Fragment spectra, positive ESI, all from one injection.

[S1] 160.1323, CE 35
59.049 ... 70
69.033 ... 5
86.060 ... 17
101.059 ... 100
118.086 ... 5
Composition C8H18NO2+; not identified further. May be an in-source fragment. It comes off at 4.2 min.
Annotated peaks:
m/z 118.086 C5H12NO2+ (loss of C3H6)
m/z 101.059 C5H9O2+ (loss of C3H9N)
m/z 86.060 C4H8NO+ (loss of C4H10O)
m/z 69.033 C4H5O+ (loss of C4H13NO)
m/z 59.049 C3H7O+

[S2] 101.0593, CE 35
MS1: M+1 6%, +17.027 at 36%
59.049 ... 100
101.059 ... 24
Composition C5H9O2+; not identified further. May be an in-source fragment. It comes off at 4.1 min.
Annotated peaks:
m/z 101.059 precursor
m/z 59.049 C3H7O+ (loss of C2H2O)

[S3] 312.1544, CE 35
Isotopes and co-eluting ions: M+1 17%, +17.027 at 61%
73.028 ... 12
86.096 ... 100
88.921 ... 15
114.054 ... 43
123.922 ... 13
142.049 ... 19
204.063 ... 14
Composition C14H22N3O5+; not identified further. It comes off at 4.3 min.
Annotated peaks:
m/z 142.049 C6H8NO3+
m/z 114.054 C5H8NO2+
m/z 86.096 C5H12N+
m/z 73.028 C3H5O2+

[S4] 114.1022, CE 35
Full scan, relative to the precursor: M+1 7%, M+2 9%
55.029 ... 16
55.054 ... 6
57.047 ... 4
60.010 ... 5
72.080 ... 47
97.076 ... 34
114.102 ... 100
Ion C5H12N3+, likely [M+H]+ of C5H11N3; structure open. It comes off at 4.3 min.
Structure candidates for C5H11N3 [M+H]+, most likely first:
2-but-3-enylguanidine, C=CCCN=C(N)N, p=5%
pyrrolidine-1-carboximidamide, N=C(N)N1CCCC1, p=5%
4,5,6,7-tetrahydro-1H-1,3-diazepin-2-amine, NC1=NCCCCN1, p=3%
none of these, p=87%
Annotated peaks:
m/z 114.102 precursor
m/z 97.076 C5H9N2+ (loss of NH3)
m/z 72.080 C4H10N+ (loss of CH2N2)
m/z 55.054 C4H7+ (loss of CH5N3)
m/z 55.029 C2H3N2+ (loss of C3H9N)

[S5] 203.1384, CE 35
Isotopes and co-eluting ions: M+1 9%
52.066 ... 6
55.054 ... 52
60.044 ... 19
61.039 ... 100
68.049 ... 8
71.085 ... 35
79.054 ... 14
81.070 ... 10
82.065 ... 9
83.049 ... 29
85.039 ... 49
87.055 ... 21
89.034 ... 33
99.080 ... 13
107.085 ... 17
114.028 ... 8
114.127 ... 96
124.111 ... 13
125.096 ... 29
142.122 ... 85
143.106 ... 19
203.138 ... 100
Composition C9H19N2O3+; not identified further. It comes off at 4.2 min.
Annotated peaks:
m/z 203.138 precursor
m/z 143.106 C8H15O2+ (loss of CH4N2O)
m/z 142.122 C8H16NO+ (loss of CH3NO2)
m/z 125.096 C8H13O+ (loss of CH6N2O2)
m/z 124.111 C8H14N+ (loss of CH5NO3)
m/z 114.127 C7H16N+ (loss of C2H3NO3)
m/z 107.085 C8H11+ (loss of CH8N2O3)
m/z 99.080 C6H11O+
m/z 89.034 C2H5N2O2+
m/z 87.055 C3H7N2O+
m/z 85.039 C3H5N2O+
m/z 83.049 C5H7O+
m/z 82.065 C5H8N+
m/z 81.070 C6H9+
m/z 79.054 C6H7+
m/z 71.085 C5H11+
m/z 68.049 C4H6N+
m/z 60.044 C2H6NO+
m/z 55.054 C4H7+

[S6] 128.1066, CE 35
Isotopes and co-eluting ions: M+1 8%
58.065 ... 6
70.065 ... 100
Ion C7H14NO+, likely [M+H]+ of C7H13NO; structure open. It comes off at 4.4 min.
Annotated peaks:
m/z 70.065 C4H8N+ (loss of C3H6O)
m/z 58.065 C3H8N+ (loss of C4H6O)

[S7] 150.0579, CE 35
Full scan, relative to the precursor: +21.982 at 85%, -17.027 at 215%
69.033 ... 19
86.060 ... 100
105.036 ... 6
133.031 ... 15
Ion C5H12NO2S+, likely [M+H]+ of C5H11NO2S; structure open. It comes off at 4.2 min.
Structure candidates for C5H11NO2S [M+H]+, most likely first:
4-methylsulfinylbutanamide, CS(=O)CCCC(N)=O, p=11%
none of these, p=89%
Annotated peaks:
m/z 133.031 C5H9O2S+ (loss of NH3)
m/z 105.036 C4H9OS+ (loss of CH3NO)
m/z 86.060 C4H8NO+ (loss of CH4OS)
m/z 69.033 C4H5O+ (loss of CH7NOS)

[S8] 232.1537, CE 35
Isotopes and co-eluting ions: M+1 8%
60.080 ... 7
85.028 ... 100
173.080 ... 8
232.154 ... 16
acylcarnitine; CAR 4:0; C11H21NO4; [M+H]+. It comes off at 4.2 min.
Annotated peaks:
m/z 232.154 precursor
m/z 173.080 C8H13O4+ (loss of C3H9N)
m/z 85.028 C4H5O2+
m/z 60.080 C3H10N+

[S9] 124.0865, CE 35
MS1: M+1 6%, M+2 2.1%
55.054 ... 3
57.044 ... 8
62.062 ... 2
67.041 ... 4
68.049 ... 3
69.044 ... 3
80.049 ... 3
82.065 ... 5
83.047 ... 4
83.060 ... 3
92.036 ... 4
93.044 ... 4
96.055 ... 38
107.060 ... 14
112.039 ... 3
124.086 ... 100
Composition C6H10N3+; not identified further. It comes off at 4.3 min.
Annotated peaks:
m/z 124.086 precursor
m/z 107.060 C6H7N2+ (loss of NH3)
m/z 96.055 C4H6N3+ (loss of C2H4)
m/z 93.044 C5H5N2+ (loss of CH5N)
m/z 92.036 C5H4N2+•
m/z 83.060 C4H7N2+ (loss of C2H3N)
m/z 82.065 C5H8N+ (loss of CH2N2)
m/z 80.049 C5H6N+ (loss of CH4N2)
m/z 69.044 C3H5N2+ (loss of C3H5N)
m/z 68.049 C4H6N+ (loss of C2H4N2)
m/z 57.044 C2H5N2+ (loss of C4H5N)
m/z 55.054 C4H7+ (loss of C2H3N3)

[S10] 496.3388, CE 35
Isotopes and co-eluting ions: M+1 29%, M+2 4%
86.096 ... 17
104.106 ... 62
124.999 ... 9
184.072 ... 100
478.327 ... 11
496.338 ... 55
lysophosphatidylcholine; LPC 16:0; C24H50NO7P; [M+H]+. The spectrum gives chain length, not branching or attachment site. It comes off at 4.3 min.
Annotated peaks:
m/z 496.338 precursor
m/z 478.327 C24H49NO6P+ (loss of H2O)
m/z 184.072 C5H15NO4P+
m/z 124.999 C2H6O4P+
m/z 104.106 C5H14NO+
m/z 86.096 C5H12N+

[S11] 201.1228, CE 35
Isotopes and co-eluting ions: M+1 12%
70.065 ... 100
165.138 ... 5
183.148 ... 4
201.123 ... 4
Composition C9H17N2O3+; not identified further. It comes off at 4.2 min.
Annotated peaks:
m/z 201.123 precursor
m/z 70.065 C4H8N+

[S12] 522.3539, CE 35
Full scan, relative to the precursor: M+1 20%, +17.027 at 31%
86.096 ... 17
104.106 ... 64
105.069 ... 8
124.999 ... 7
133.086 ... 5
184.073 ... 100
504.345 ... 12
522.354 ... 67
Lipid: LPC 18:1 (C26H52NO7P, [M+H]+). It comes off at 4.1 min.
Annotated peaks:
m/z 522.354 precursor
m/z 184.073 C5H15NO4P+
m/z 124.999 C2H6O4P+
m/z 105.069 C8H9+
m/z 104.106 C5H14NO+
m/z 86.096 C5H12N+

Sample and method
Organism: Homo sapiens
MS platform: Obitrap ID-X Tribrid
Clinical group: deceased body donor
Method: HILIC, positive ESI, metabolomics
Time: 2-10 days (fresh, pre-placement)
Decomposition stage: Fresh
Material: tibial bone
Dataset: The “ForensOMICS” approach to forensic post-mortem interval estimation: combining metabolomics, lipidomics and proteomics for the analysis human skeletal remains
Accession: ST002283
